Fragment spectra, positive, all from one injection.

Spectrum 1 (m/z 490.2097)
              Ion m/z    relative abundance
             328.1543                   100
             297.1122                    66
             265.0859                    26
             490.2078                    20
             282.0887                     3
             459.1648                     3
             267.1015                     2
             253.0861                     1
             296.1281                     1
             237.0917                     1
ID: C25H32NO9+; most likely C25H31NO9 as [M+H]+. No structure assigned. Estimated probability 0.99. Observed at 115 s.
Assigned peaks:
  265.0859 C17H13O3+
  297.1122 C18H17O4+
  328.1543 C19H22NO4+
  490.2078 precursor

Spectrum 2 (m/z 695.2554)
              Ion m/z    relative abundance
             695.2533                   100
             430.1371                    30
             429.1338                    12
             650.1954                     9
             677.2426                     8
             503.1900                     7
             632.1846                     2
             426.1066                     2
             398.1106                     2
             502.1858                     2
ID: C32H38F3N4O10+ fits the precursor and fragments; [M+H]+ of C32H37F3N4O10. Structure not assigned. Observed at 116 s.
Assigned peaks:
  426.1066 C22H15F3N3O3+
  430.1371 C22H19F3N3O3+
  632.1846 C30H29F3N3O9+
  650.1954 C30H31F3N3O10+
  677.2426 C32H36F3N4O9+
  695.2533 precursor

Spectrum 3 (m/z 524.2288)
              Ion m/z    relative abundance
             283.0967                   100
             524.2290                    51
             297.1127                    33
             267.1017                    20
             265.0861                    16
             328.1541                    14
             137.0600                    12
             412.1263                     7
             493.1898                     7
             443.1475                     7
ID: C29H34NO8+; most likely C29H33NO8 as [M+H]+. No structure assigned. Estimated probability 0.95. Observed at 122 s.
Assigned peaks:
  137.0600 C8H9O2+
  265.0861 C17H13O3+
  267.1017 C17H15O3+
  283.0967 C17H15O4+
  297.1127 C18H17O4+
  328.1541 C19H22NO4+
  443.1475 C27H23O6+
  524.2290 precursor

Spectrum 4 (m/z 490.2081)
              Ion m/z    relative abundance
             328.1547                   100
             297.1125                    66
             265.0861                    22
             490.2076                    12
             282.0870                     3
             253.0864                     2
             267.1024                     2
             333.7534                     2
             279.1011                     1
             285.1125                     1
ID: C25H32NO9+; most likely C25H31NO9 as [M+H]+. No structure assigned. Estimated probability 0.99. Observed at 175 s.
Assigned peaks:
  265.0861 C17H13O3+
  297.1125 C18H17O4+
  328.1547 C19H22NO4+
  490.2076 precursor

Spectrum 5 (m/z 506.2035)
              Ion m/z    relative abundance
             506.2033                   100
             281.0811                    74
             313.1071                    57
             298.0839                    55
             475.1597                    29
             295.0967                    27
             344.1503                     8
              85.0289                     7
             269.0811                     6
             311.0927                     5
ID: C25H32NO10+; most likely C25H31NO10 as [M+H]+. No structure assigned. Class: Aporphines. Estimated probability 0.98. Observed at 192 s.
Assigned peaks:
  85.0289 C4H5O2+
  269.0811 C16H13O4+
  281.0811 C17H13O4+
  295.0967 C18H15O4+
  298.0839 C17H14O5+•
  311.0927 C18H15O5+
  313.1071 C18H17O5+
  344.1503 C19H22NO5+
  475.1597 C24H27O10+
  506.2033 precursor

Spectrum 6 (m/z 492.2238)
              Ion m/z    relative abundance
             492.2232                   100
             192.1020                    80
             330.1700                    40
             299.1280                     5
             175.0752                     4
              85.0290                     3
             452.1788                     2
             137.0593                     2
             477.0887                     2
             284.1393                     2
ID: C25H34NO9+; most likely C25H33NO9 as [M+H]+. No structure assigned. Class: Isoquinolines and derivatives. Estimated probability 0.99. Observed at 199 s.
Assigned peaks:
  175.0752 C11H11O2+
  192.1020 C11H14NO2+
  299.1280 C18H19O4+
  330.1700 C19H24NO4+
  492.2232 precursor

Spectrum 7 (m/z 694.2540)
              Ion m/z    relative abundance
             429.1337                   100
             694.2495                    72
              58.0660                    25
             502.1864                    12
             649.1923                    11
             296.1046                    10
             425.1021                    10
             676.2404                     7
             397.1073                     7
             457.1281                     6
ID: Level 4: C33H40FNO14 | [M+H]+. Observed at 220 s.
Assigned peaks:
  58.0660 C3H8N+
  397.1073 C22H18FO6+
  425.1021 C23H18FO7+
  429.1337 C23H22FO7+
  457.1281 C24H22FO8+
  502.1864 C26H29FNO8+
  649.1923 C31H34FO14+
  676.2404 C33H39FNO13+
  694.2495 precursor

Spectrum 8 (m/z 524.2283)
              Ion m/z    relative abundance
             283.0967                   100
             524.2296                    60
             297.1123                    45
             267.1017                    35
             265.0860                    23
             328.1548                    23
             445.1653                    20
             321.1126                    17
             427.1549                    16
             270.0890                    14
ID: C29H34NO8+; most likely C29H33NO8 as [M+H]+. No structure assigned. Estimated probability 0.95. Observed at 223 s.
Assigned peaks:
  265.0860 C17H13O3+
  267.1017 C17H15O3+
  270.0890 C16H14O4+•
  283.0967 C17H15O4+
  297.1123 C18H17O4+
  321.1126 C20H17O4+
  328.1548 C19H22NO4+
  427.1549 C27H23O5+
  445.1653 C27H25O6+
  524.2296 precursor

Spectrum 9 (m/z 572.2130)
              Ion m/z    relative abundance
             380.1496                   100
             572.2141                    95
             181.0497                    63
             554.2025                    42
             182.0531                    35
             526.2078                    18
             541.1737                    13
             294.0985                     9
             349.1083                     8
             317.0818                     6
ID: Best ion formula, uncertain: C29H34NO11+. Estimated probability 0.57. Observed at 229 s.
Assigned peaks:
  181.0497 C9H9O4+
  294.0985 C14H16NO6+
  317.0818 C20H13O4+
  349.1083 C21H17O5+
  380.1496 C22H22NO5+
  526.2078 C28H32NO9+
  541.1737 C28H29O11+
  554.2025 C29H32NO10+
  572.2141 precursor

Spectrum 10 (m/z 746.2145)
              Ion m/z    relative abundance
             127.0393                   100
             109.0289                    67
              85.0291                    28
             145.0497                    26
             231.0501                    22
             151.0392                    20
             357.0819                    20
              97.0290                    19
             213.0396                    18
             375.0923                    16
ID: Best ion formula, uncertain: C31H40NO20+. Estimated probability 0.61. Observed at 237 s.
Assigned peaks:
  85.0291 C4H5O2+
  97.0290 C5H5O2+
  109.0289 C6H5O2+
  127.0393 C6H7O3+
  145.0497 C6H9O4+
  151.0392 C8H7O3+
  213.0396 C9H9O6+
  231.0501 C9H11O7+
  357.0819 C15H17O10+
  375.0923 C15H19O11+

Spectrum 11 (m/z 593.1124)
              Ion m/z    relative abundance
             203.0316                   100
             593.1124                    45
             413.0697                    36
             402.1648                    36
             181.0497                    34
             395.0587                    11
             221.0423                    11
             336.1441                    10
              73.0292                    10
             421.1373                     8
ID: C24H26NaO16+; most likely C24H26O16 as [M+Na]+. No structure assigned. Estimated probability 0.94. Observed at 240 s.
Candidates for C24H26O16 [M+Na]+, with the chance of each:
  COc1cc(C(=O)OC(C(=O)O)C(O)C(O)C(OC(=O)c2cc(OC)c(O)c(OC)c2)C(=O)O)cc(OC)c1O (in silico), p=16%
  not listed, p=84%
Assigned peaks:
  73.0292 C3H5O2+
  181.0497 C9H9O4+
  203.0316 C9H8NaO4+
  221.0423 C9H10NaO5+
  395.0587 C15H16NaO11+
  413.0697 C15H18NaO12+
  593.1124 precursor

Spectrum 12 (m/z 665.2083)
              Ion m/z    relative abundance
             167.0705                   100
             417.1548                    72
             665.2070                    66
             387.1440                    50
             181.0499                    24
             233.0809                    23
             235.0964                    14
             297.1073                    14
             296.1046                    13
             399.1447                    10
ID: The ion is C31H37O16+. Estimated probability 0.95. Observed at 262 s.
Assigned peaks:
  167.0705 C9H11O3+
  181.0499 C9H9O4+
  233.0809 C13H13O4+
  235.0964 C13H15O4+
  296.1046 C18H16O4+•
  387.1440 C21H23O7+
  399.1447 C22H23O7+
  417.1548 C22H25O8+
  665.2070 precursor

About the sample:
Source: Berberis aquifolium
Acquired on: Orbitrap Fusion
Setting: botanical garden, adult live plants
Material: leaf
Project: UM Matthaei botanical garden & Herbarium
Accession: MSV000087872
